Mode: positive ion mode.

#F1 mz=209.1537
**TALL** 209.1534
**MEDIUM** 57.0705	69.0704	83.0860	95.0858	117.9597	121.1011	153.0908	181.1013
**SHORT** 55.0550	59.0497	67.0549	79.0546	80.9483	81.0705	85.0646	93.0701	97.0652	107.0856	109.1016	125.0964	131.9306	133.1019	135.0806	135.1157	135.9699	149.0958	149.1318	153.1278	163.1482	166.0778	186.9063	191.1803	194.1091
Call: Composition C13H21O2+; not identified further. (p = 0.99). Retention time: 9.0 min.
Assigned peaks: 55.0550 C4H7+; 57.0705 C4H9+; 59.0497 C3H7O+; 67.0549 C5H7+; 69.0704 C5H9+; 79.0546 C6H7+; 81.0705 C6H9+; 83.0860 C6H11+; 85.0646 C5H9O+; 93.0701 C7H9+; 95.0858 C7H11+; 97.0652 C6H9O+; 107.0856 C8H11+; 109.1016 C8H13+; 121.1011 C9H13+; 125.0964 C8H13O+; 133.1019 C10H13+; 135.0806 C9H11O+; 149.0958 C10H13O+; 153.0908 C9H13O2+; 153.1278 C10H17O+; 163.1482 C12H19+; 209.1534 C13H21O2+ (precursor)

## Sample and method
Source given for the study: environmental samples
Acquired on: Q Exactive
Preparation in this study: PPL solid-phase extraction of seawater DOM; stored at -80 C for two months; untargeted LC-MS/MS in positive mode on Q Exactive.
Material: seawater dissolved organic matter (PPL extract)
Setting: shipboard incubation experiment
Method: LC-MS/MS positive mode, Q Exactive
Project: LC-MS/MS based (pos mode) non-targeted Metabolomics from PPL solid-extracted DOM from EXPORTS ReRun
